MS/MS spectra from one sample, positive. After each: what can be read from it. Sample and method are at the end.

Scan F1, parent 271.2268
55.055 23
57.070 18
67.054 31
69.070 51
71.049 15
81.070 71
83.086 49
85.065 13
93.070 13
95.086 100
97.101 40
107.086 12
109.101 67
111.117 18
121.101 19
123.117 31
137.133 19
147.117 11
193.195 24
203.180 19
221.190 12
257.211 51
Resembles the [M+H-H2O]+ spectrum of MG 18:1 (m/z 339.2894); the precursor differs by -C5H8. That gives C16H31O3+. Treat the relationship as a lead only. Retention 378 s.
Fragment ions: 137.133 = C10H17+; 123.117 = C9H15+; 111.117 = C8H15+; 109.101 = C8H13+; 107.086 = C8H11+; 97.101 = C7H13+; 95.086 = C7H11+; 93.070 = C7H9+; 85.065 = C5H9O+; 83.086 = C6H11+; 81.070 = C6H9+; 71.049 = C4H7O+; 69.070 = C5H9+; 67.054 = C5H7+; 57.070 = C4H9+; 55.055 = C4H7+

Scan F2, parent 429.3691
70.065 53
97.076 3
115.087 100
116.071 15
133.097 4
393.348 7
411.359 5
Ion C24H49N2O4+, likely [M+H]+ of C24H48N2O4; structure open. Likely class: Carboxylic acids and derivatives. Retention 380 s.
Chance of each structure for C24H48N2O4 [M+H]+: CCCCCCCCCCCCCCCCC(O)CC(=O)NC(CCCN)C(=O)O (in silico) 21%; none of these 79%
Fragment ions: 411.359 = C24H47N2O3+ loss of H2O; 393.348 = C24H45N2O2+ loss of 2 H2O; 116.071 = C5H10NO2+; 115.087 = C5H11N2O+; 70.065 = C4H8N+

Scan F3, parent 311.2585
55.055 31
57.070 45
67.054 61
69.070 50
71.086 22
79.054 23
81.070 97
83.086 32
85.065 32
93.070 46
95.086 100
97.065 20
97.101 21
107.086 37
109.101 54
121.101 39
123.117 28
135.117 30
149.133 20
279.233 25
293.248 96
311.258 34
Ion formula C19H35O3+; adduct and structure open. Retention 382 s.
Fragment ions: 311.258 = precursor; 293.248 = C19H33O2+ loss of H2O; 279.233 = C18H31O2+ loss of CH4O; 149.133 = C11H17+; 135.117 = C10H15+; 123.117 = C9H15+; 109.101 = C8H13+; 107.086 = C8H11+; 97.101 = C7H13+; 97.065 = C6H9O+; 95.086 = C7H11+; 93.070 = C7H9+; 85.065 = C5H9O+; 83.086 = C6H11+; 81.070 = C6H9+; 79.054 = C6H7+; 71.086 = C5H11+; 69.070 = C5H9+; 67.054 = C5H7+; 57.070 = C4H9+; 55.055 = C4H7+

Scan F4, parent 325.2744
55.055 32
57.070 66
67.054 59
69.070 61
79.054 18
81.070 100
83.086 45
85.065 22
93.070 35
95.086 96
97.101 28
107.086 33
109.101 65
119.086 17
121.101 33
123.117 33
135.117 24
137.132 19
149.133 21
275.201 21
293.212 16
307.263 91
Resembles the [M+H]+ spectrum of FA 18:1 (m/z 283.2632); the precursor differs by +C2H2O. That gives C20H36O3 ([M+H]+). The link is tentative. Retention 383 s.
Fragment ions: 307.263 = C20H35O2+ loss of H2O; 149.133 = C11H17+; 137.132 = C10H17+; 135.117 = C10H15+; 123.117 = C9H15+; 119.086 = C9H11+; 109.101 = C8H13+; 107.086 = C8H11+; 97.101 = C7H13+; 95.086 = C7H11+; 93.070 = C7H9+; 85.065 = C5H9O+; 83.086 = C6H11+; 81.070 = C6H9+; 79.054 = C6H7+; 69.070 = C5H9+; 67.054 = C5H7+; 57.070 = C4H9+; 55.055 = C4H7+

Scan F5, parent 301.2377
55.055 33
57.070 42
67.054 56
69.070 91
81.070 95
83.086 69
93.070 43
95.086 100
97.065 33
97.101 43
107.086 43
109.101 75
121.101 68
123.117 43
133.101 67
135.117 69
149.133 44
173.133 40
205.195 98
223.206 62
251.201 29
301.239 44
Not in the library, but it fragments like MG 16:1 offset by -28.0313 = -C2H4. So [M+H]+ of C17H32O4. Likely change: C2H4 fewer (chain two carbons shorter). Treat the relationship as a lead only. Retention 384 s.
Fragment ions: 301.239 = precursor; 149.133 = C11H17+; 135.117 = C10H15+; 133.101 = C10H13+; 123.117 = C9H15+; 109.101 = C8H13+; 107.086 = C8H11+; 97.101 = C7H13+; 97.065 = C6H9O+; 95.086 = C7H11+; 93.070 = C7H9+; 83.086 = C6H11+; 81.070 = C6H9+; 69.070 = C5H9+; 67.054 = C5H7+; 57.070 = C4H9+; 55.055 = C4H7+

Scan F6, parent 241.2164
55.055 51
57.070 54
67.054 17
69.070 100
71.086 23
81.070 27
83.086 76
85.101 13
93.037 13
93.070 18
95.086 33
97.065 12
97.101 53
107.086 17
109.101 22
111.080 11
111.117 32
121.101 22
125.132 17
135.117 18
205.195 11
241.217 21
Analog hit: FA 14:1 | [M+H]+ | delta +14.0157 | +CH2. Ion C15H29O2+, neutral C15H28O2. Likely change: one more CH2 (methylated form or homolog). Retention 385 s.
Fragment ions: 241.217 = precursor; 205.195 = C15H25+ loss of 2 H2O; 125.132 = C9H17+; 111.117 = C8H15+; 111.080 = C7H11O+; 109.101 = C8H13+; 107.086 = C8H11+; 97.101 = C7H13+; 97.065 = C6H9O+; 95.086 = C7H11+; 93.070 = C7H9+; 85.101 = C6H13+; 83.086 = C6H11+; 81.070 = C6H9+; 71.086 = C5H11+; 69.070 = C5H9+; 67.054 = C5H7+; 57.070 = C4H9+; 55.055 = C4H7+

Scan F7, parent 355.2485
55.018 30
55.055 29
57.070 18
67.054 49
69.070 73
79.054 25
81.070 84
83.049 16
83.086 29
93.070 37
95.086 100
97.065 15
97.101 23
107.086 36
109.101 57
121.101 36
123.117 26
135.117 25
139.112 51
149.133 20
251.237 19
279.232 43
Formula C20H34O5, ion [M+H]+. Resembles Dihydropertusaric acid (C(CCCCCCCC(C)=O)CCCCC1OC(=O)C(C)C1C(=O)O) but not peak for peak; possibly an isomer. Branching and double-bond position are not determined by this spectrum. Retention 387 s.
Fragment ions: 149.133 = C11H17+; 135.117 = C10H15+; 123.117 = C9H15+; 109.101 = C8H13+; 107.086 = C8H11+; 97.101 = C7H13+; 97.065 = C6H9O+; 95.086 = C7H11+; 93.070 = C7H9+; 83.086 = C6H11+; 81.070 = C6H9+; 79.054 = C6H7+; 69.070 = C5H9+; 67.054 = C5H7+; 57.070 = C4H9+; 55.055 = C4H7+

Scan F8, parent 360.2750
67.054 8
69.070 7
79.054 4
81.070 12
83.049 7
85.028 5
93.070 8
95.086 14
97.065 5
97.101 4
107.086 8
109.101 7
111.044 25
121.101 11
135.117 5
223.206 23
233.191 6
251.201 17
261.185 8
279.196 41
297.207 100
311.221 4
Ion C19H38NO5+, likely [M+NH4]+ of C19H34O5; structure open. Retention 388 s.
Fragment ions: 311.221 = C18H31O4+ loss of CH7NO; 297.207 = C17H29O4+ loss of C2H9NO; 279.196 = C17H27O3+ loss of C2H11NO2; 261.185 = C17H25O2+ loss of C2H13NO3; 251.201 = C16H27O2+; 233.191 = C16H25O+; 223.206 = C15H27O+; 135.117 = C10H15+; 111.044 = C6H7O2+; 109.101 = C8H13+; 107.086 = C8H11+; 97.101 = C7H13+; 97.065 = C6H9O+; 95.086 = C7H11+; 93.070 = C7H9+; 85.028 = C4H5O2+; 83.049 = C5H7O+; 81.070 = C6H9+; 79.054 = C6H7+; 69.070 = C5H9+; 67.054 = C5H7+

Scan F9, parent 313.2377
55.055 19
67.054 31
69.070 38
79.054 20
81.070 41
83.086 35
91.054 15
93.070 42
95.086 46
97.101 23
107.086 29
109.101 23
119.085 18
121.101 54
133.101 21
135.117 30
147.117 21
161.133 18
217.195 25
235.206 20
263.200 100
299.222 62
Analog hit: Acaranoic acid | CCCCCCCCCCC1CC(C(=O)O)C(C)C(=O)O1 | [M+H]+ | delta +14.0157 | +CH2. So [M+H]+ of C18H32O4. The scaffold is a hypothesis. Retention 388 s.
Fragment ions: 263.200 = C17H27O2+ loss of CH6O2; 235.206 = C16H27O+ loss of C2H6O3; 217.195 = C16H25+ loss of C2H8O4; 161.133 = C12H17+; 147.117 = C11H15+; 135.117 = C10H15+; 133.101 = C10H13+; 119.085 = C9H11+; 109.101 = C8H13+; 107.086 = C8H11+; 97.101 = C7H13+; 95.086 = C7H11+; 93.070 = C7H9+; 91.054 = C7H7+; 83.086 = C6H11+; 81.070 = C6H9+; 79.054 = C6H7+; 69.070 = C5H9+; 67.054 = C5H7+; 55.055 = C4H7+

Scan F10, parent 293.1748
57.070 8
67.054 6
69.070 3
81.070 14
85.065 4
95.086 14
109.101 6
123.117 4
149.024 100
Ion C17H25O4+, likely [M+H]+ of C17H24O4; structure open. Likely class: Benzene and substituted derivatives. Retention 389 s.
Fragment ions: 149.024 = C8H5O3+; 109.101 = C8H13+; 95.086 = C7H11+; 85.065 = C5H9O+; 81.070 = C6H9+; 67.054 = C5H7+; 57.070 = C4H9+

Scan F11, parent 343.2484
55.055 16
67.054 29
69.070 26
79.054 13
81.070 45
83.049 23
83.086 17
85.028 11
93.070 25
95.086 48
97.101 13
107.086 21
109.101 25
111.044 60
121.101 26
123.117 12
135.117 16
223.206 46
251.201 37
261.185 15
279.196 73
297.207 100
Ion C19H35O5+, likely [M+H]+ of C19H34O5; structure open. Likely class: Fatty Acyls. Retention 389 s.
Fragment ions: 297.207 = C17H29O4+ loss of C2H6O; 279.196 = C17H27O3+ loss of C2H8O2; 261.185 = C17H25O2+ loss of C2H10O3; 251.201 = C16H27O2+ loss of C3H8O3; 223.206 = C15H27O+; 135.117 = C10H15+; 123.117 = C9H15+; 111.044 = C6H7O2+; 109.101 = C8H13+; 107.086 = C8H11+; 97.101 = C7H13+; 95.086 = C7H11+; 93.070 = C7H9+; 85.028 = C4H5O2+; 83.086 = C6H11+; 83.049 = C5H7O+; 81.070 = C6H9+; 79.054 = C6H7+; 69.070 = C5H9+; 67.054 = C5H7+; 55.055 = C4H7+

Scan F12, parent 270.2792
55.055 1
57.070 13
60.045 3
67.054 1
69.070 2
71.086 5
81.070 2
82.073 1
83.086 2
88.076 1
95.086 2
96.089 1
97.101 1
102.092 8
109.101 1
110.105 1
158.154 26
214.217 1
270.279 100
Ion C17H36NO+, likely [M+H]+ of C17H35NO; structure open. Retention 393 s.
Chance of each structure for C17H35NO [M+H]+: N-(2-ethylhexyl)-3,5,5-trimethylhexanamide, CCCCC(CC)CNC(=O)CC(C)CC(C)(C)C 14%; CCCCCCCCNC(=O)CC(C)CC(C)(C)C (in silico) 3%; none of these 83%
Fragment ions: 270.279 = precursor; 158.154 = C9H20NO+; 109.101 = C8H13+; 102.092 = C5H12NO+; 97.101 = C7H13+; 95.086 = C7H11+; 88.076 = C4H10NO+; 83.086 = C6H11+; 81.070 = C6H9+; 71.086 = C5H11+; 69.070 = C5H9+; 60.045 = C2H6NO+; 57.070 = C4H9+; 55.055 = C4H7+

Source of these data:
Source given for the study: community of bacterial strains
MS platform: Q Exactive Plus
Setting: sponge inner cup
Medium: marine broth
Extract: ethyl acetate
Material: bacterial culture ethyl acetate extract
Method: Q Exactive Plus, C18, positive mode
Study: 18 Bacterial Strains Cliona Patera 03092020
